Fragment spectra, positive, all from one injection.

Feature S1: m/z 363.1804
[(95.0862, 0.242) C7H11+;(107.0859, 0.224) C8H11+;(109.0655, 0.231) C7H9O+;(119.0859, 0.256) C9H11+;(135.0804, 0.251) C9H11O+;(157.1012, 0.236) C12H13+;(173.0966, 0.245) C12H13O+;(183.1176, 0.234) C14H15+;(187.1118, 0.248) C13H15O+;(189.0906, 0.233);(211.1125, 0.242) C15H15O+;(215.1075, 0.341) C14H15O2+;(225.1272, 0.297) C16H17O+;(229.1228, 0.312) C15H17O2+;(243.1017, 0.300) C15H15O3+;(243.1383, 0.318) C16H19O2+;(253.1223, 0.267) C17H17O2+;(257.1181, 0.249) C16H17O3+;(257.1546, 0.276) C17H21O2+;(267.1379, 0.252) C18H19O2+ (C2H8O4 lost);(271.0605, 0.251);(271.1341, 0.319) C17H19O3+ (C3H8O3 lost);(271.1668, 0.231);(285.1128, 0.263) C17H17O4+ (C3H10O2 lost);(285.1491, 0.433) C18H21O3+ (C2H6O3 lost);(299.1280, 0.248) C18H19O4+ (C2H8O2 lost);(299.1653, 0.310) C19H23O3+ (CH2O2 + H2O lost);(303.1233, 0.284) C17H19O5+ (C3H8O lost);(303.1598, 0.345) C18H23O4+ (C2H4O2 lost);(313.1439, 0.290) C19H21O4+ (CH6O2 lost);(317.1756, 0.266) C19H25O4+ (CH2O2 lost);(327.1601, 0.270) C20H23O4+ (2 H2O lost);(331.1543, 0.432) C19H23O5+ (CH4O lost);(345.1702, 0.496) C20H25O5+ (H2O lost);(345.2071, 0.295);(363.1801, 1.000) C20H27O6+ (precursor)]
Result: Likely formula C20H26O6 ([M+H]+, ion C20H27O6+). (p = 0.87). Observed at 4.5 min.

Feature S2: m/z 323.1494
[(119.0860, 0.398) C9H11+;(121.1019, 0.333) C9H13+;(123.0804, 0.365) C8H11O+;(131.0858, 0.330) C10H11+;(133.1013, 0.547) C10H13+;(135.0808, 0.332) C9H11O+;(157.1016, 0.487) C12H13+;(159.1168, 0.367) C12H15+;(161.0963, 0.443) C11H13O+;(171.1170, 0.385) C13H15+;(175.1119, 0.566) C12H15O+;(185.0969, 0.566) C13H13O+;(185.1326, 0.334) C14H17+;(189.0911, 0.595) C12H13O2+;(199.1122, 0.361) C14H15O+;(203.0710, 0.379) C12H11O3+;(203.1069, 0.982) C13H15O2+;(213.0914, 0.375) C14H13O2+;(217.0865, 0.451) C13H13O3+;(217.1223, 0.540) C14H17O2+;(231.0660, 0.433);(231.1018, 0.925) C14H15O3+ (C3H8O3 lost);(231.1375, 0.485);(245.1176, 0.859) C15H17O3+ (C2H6O3 lost);(245.1537, 0.698) C16H21O2+ (CH2O4 lost);(249.1119, 0.457) C14H17O4+ (C3H6O2 lost);(259.1703, 0.366);(263.0920, 0.489) C14H15O5+ (C3H8O lost);(263.1284, 0.737) C15H19O4+ (C2H4O2 lost);(273.1130, 0.374) C16H17O4+ (CH6O2 lost);(273.1483, 0.415);(291.1233, 0.821) C16H19O5+ (CH4O lost);(291.1599, 0.455);(305.1388, 0.616) C17H21O5+ (H2O lost);(305.1757, 0.684);(323.1489, 1.000) C17H23O6+ (precursor)]
Result: Composition C17H23O6+; not identified further. (p = 1.00). Observed at 4.5 min.

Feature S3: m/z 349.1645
[(95.0863, 0.207) C7H11+;(107.0861, 0.228) C8H11+;(119.0856, 0.202) C9H11+;(133.1011, 0.228) C10H13+;(135.0807, 0.223) C9H11O+;(145.1014, 0.211) C11H13+;(157.1011, 0.215) C12H13+;(161.0960, 0.219) C11H13O+;(173.0963, 0.262) C12H13O+;(177.0909, 0.198) C11H13O2+;(187.1124, 0.320) C13H15O+;(201.0904, 0.208);(211.1127, 0.295) C15H15O+;(215.1070, 0.292) C14H15O2+;(225.1279, 0.227) C16H17O+;(229.0860, 0.234) C14H13O3+;(229.1221, 0.340) C15H17O2+;(243.1026, 0.235) C15H15O3+;(243.1382, 0.299) C16H19O2+;(253.1228, 0.228) C17H17O2+ (C2H8O4 lost);(257.0817, 0.269);(257.1165, 0.250);(271.1337, 0.483) C17H19O3+ (C2H6O3 lost);(271.1696, 0.245) C18H23O2+ (CH2O4 lost);(275.1285, 0.257) C16H19O4+ (C3H6O2 lost);(285.1859, 0.294);(289.1072, 0.221) C16H17O5+ (C3H8O lost);(289.1442, 0.436) C17H21O4+ (C2H4O2 lost);(299.1286, 0.271) C18H19O4+ (CH6O2 lost);(303.1594, 0.222) C18H23O4+ (CH2O2 lost);(313.1803, 0.227);(317.1045, 0.219);(317.1397, 0.322) C18H21O5+ (CH4O lost);(331.1540, 0.387) C19H23O5+ (H2O lost);(331.1912, 0.415);(349.1639, 1.000) C19H25O6+ (precursor)]
Result: Composition C19H25O6+; not identified further. (p = 1.00). Observed at 4.5 min.

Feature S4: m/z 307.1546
[(107.0861, 0.141) C8H11+;(119.0858, 0.137) C9H11+;(133.1015, 0.169) C10H13+;(145.1014, 0.179) C11H13+;(159.0804, 0.171) C11H11O+;(159.1170, 0.204) C12H15+;(161.0600, 1.000) C10H9O2+;(173.0962, 0.337) C12H13O+;(173.1328, 0.140) C13H17+;(177.0912, 0.141) C11H13O2+;(187.0751, 0.181);(187.1117, 0.303) C13H15O+;(191.0706, 0.194) C11H11O3+;(201.0916, 0.147) C13H13O2+;(201.1275, 0.240) C14H17O+;(205.1223, 0.161) C13H17O2+;(215.0347, 0.126);(215.0717, 0.135);(215.1073, 0.253) C14H15O2+ (C3H8O3 lost);(219.1367, 0.131);(229.0870, 0.178) C14H13O3+ (C3H10O2 lost);(229.1228, 0.358) C15H17O2+ (C2H6O3 lost);(229.1580, 0.162);(233.0807, 0.135) C13H13O4+ (C4H10O lost);(233.1169, 0.191);(243.1384, 0.126) C16H19O2+ (CH2O2 + H2O lost);(247.0963, 0.283) C14H15O4+ (C3H8O lost);(247.1331, 0.511) C15H19O3+ (C2H4O2 lost);(257.1172, 0.188) C16H17O3+ (CH6O2 lost);(261.1493, 0.155) C16H21O3+ (CH2O2 lost);(271.1697, 0.150);(275.0921, 0.197);(275.1285, 0.516) C16H19O4+ (CH4O lost);(289.1438, 0.306) C17H21O4+ (H2O lost);(289.1803, 0.241);(307.1543, 0.810) C17H23O5+ (precursor)]
Result: Composition C17H23O5+; not identified further. (p = 1.00). Observed at 4.5 min.

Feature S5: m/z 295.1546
[(83.0498, 0.163) C5H7O+;(93.0705, 0.281) C7H9+;(105.0703, 0.177) C8H9+;(107.0860, 0.174) C8H11+;(119.0857, 0.228) C9H11+;(121.1016, 0.284) C9H13+;(123.0806, 0.146) C8H11O+;(131.0857, 0.146) C10H11+;(133.1014, 0.235) C10H13+;(145.1017, 0.148) C11H13+;(147.0808, 0.157) C10H11O+;(147.1167, 0.181) C11H15+;(157.1014, 0.218) C12H13+;(161.0961, 0.278) C11H13O+;(171.1170, 0.198) C13H15+;(175.0757, 0.252) C11H11O2+;(175.1119, 0.303) C12H15O+;(177.0916, 0.175) C11H13O2+;(189.0911, 0.260) C12H13O2+;(189.1276, 0.283) C13H17O+;(199.1118, 0.227) C14H15O+ (C2H8O4 lost);(203.0712, 0.192);(203.1070, 0.431) C13H15O2+ (C3H8O3 lost);(217.0883, 0.153);(217.1225, 0.561) C14H17O2+ (C2H6O3 lost);(221.1172, 0.445) C13H17O3+ (C3H6O2 lost);(231.1017, 0.178) C14H15O3+ (C2H8O2 lost);(231.1379, 0.143) C15H19O2+ (CH2O2 + H2O lost);(235.0966, 0.282) C13H15O4+ (C3H8O lost);(235.1331, 0.543) C14H19O3+ (C2H4O2 lost);(245.1177, 0.317) C15H17O3+ (CH6O2 lost);(249.1483, 0.165) C15H21O3+ (CH2O2 lost);(263.0929, 0.146);(263.1281, 1.000) C15H19O4+ (CH4O lost);(277.1440, 0.218) C16H21O4+ (H2O lost);(295.1549, 0.424) C16H23O5+ (precursor)]
Result: Likely formula C16H22O5 ([M+H]+, ion C16H23O5+). (p = 0.87). Observed at 4.5 min.

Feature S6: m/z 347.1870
[(95.0862, 0.198) C7H11+;(107.0861, 0.210) C8H11+;(109.0290, 0.207) C6H5O2+;(109.0654, 0.204) C7H9O+;(119.0859, 0.220) C9H11+;(133.1013, 0.193) C10H13+;(135.0803, 0.198) C9H11O+;(145.1010, 0.209) C11H13+;(157.1016, 0.186) C12H13+;(171.1167, 0.209) C13H15+;(173.0964, 0.224) C12H13O+;(199.1115, 0.246) C14H15O+;(213.1268, 0.225);(227.1065, 0.382) C15H15O2+;(241.1226, 0.257) C16H17O2+;(241.1589, 0.205) C17H21O+;(245.1175, 0.201) C15H17O3+;(255.1015, 0.220);(255.1380, 0.287) C17H19O2+ (C3H8O3 lost);(269.1175, 0.307) C17H17O3+ (C3H10O2 lost);(269.1522, 0.261);(283.1698, 0.325) C19H23O2+ (CH2O2 + H2O lost);(287.0934, 0.204);(287.1290, 0.305) C17H19O4+ (C3H8O lost);(287.1646, 0.340) C18H23O3+ (C2H4O2 lost);(301.1451, 0.188) C18H21O4+ (C2H6O lost);(301.1807, 0.270) C19H25O3+ (CH2O2 lost);(311.1647, 0.256) C20H23O3+ (2 H2O lost);(315.0916, 0.227);(315.1240, 0.216);(315.1594, 0.211) C19H23O4+ (CH4O lost);(329.1047, 0.197);(329.1393, 0.272);(329.1754, 0.509) C20H25O4+ (H2O lost);(329.2115, 0.203);(347.1856, 1.000) C20H27O5+ (precursor)]
Result: Composition C20H27O5+; not identified further. (p = 1.00). Observed at 4.5 min.

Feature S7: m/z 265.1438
[(93.0704, 0.234) C7H9+;(95.0863, 0.197) C7H11+;(105.0704, 0.338) C8H9+;(107.0861, 0.223) C8H11+;(119.0859, 0.412) C9H11+;(131.0857, 0.372) C10H11+;(133.1013, 0.318) C10H13+;(135.0444, 0.239) C8H7O2+;(135.0806, 0.281) C9H11O+;(145.1013, 0.561) C11H13+;(147.1170, 0.396) C11H15+;(149.0961, 0.249) C10H13O+;(159.0805, 0.296) C11H11O+;(159.1170, 0.469) C12H15+;(163.0753, 0.225) C10H11O2+;(163.1120, 0.303) C11H15O+;(173.0968, 0.325) C12H13O+ (C3H8O3 lost);(173.1327, 0.349) C13H17+ (C2H4O4 lost);(177.0912, 0.471) C11H13O2+ (C4H8O2 lost);(177.1278, 0.261) C12H17O+ (C3H4O3 lost);(187.1120, 0.352) C13H15O+ (C2H6O3 lost);(187.1483, 0.448) C14H19+ (CH2O4 lost);(191.0705, 0.354) C11H11O3+ (C4H10O lost);(191.1067, 0.512) C12H15O2+ (C3H6O2 lost);(201.1277, 0.318) C14H17O+ (CH2O2 + H2O lost);(205.0867, 0.385) C12H13O3+ (C3H8O lost);(205.1225, 0.751) C13H17O2+ (C2H4O2 lost);(205.1588, 0.468);(219.1383, 0.622) C14H19O2+ (CH2O2 lost);(229.1221, 0.221) C15H17O2+ (2 H2O lost);(233.0817, 0.219);(233.1177, 0.415) C14H17O3+ (CH4O lost);(237.1485, 0.233) C14H21O3+ (CO lost);(247.1330, 0.610) C15H19O3+ (H2O lost);(247.1698, 0.238);(265.1437, 1.000) C15H21O4+ (precursor)]
Result: Composition C15H21O4+; not identified further. (p = 1.00). Observed at 4.5 min.

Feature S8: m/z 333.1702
[(107.0858, 0.162) C8H11+;(121.1020, 0.156) C9H13+;(133.1015, 0.152) C10H13+;(145.1015, 0.197) C11H13+;(149.0960, 0.196) C10H13O+;(157.1016, 0.172) C12H13+;(159.1169, 0.178) C12H15+;(161.0965, 0.144) C11H13O+;(171.1171, 0.238) C13H15+;(173.0957, 0.175);(185.0965, 0.163) C13H13O+;(185.1327, 0.198) C14H17+;(187.1124, 0.180) C13H15O+;(199.1125, 0.220) C14H15O+;(213.0916, 0.215) C14H13O2+;(213.1276, 0.251) C15H17O+;(227.1073, 0.288) C15H15O2+;(227.1424, 0.214);(241.0867, 0.190);(241.1228, 0.214) C16H17O2+ (C3H8O3 lost);(255.1020, 0.240) C16H15O3+ (C3H10O2 lost);(255.1383, 0.302) C17H19O2+ (C2H6O3 lost);(259.0964, 0.152) C15H15O4+ (C4H10O lost);(259.1339, 0.216) C16H19O3+ (C3H6O2 lost);(269.1547, 0.162) C18H21O2+ (CH2O2 + H2O lost);(273.1126, 0.242) C16H17O4+ (C3H8O lost);(273.1493, 0.298) C17H21O3+ (C2H4O2 lost);(287.1643, 0.245) C18H23O3+ (CH2O2 lost);(297.1859, 0.203);(301.0732, 0.218);(301.1083, 0.165);(301.1443, 0.336) C18H21O4+ (CH4O lost);(315.1224, 0.181);(315.1599, 0.470) C19H23O4+ (H2O lost);(315.1964, 0.375);(333.1696, 1.000) C19H25O5+ (precursor)]
Result: Composition C19H25O5+; not identified further. (p = 1.00). Observed at 4.6 min.

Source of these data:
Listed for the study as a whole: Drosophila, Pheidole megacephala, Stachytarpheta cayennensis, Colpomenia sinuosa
Instrument: Q Exactive
Sample: material: seawater dissolved organic matter; extract: methanol (100%); method: C18 reverse phase, positive mode, Q Exactive; latitude and longitude as deposited: 21.62 N, 158.02 W
Study: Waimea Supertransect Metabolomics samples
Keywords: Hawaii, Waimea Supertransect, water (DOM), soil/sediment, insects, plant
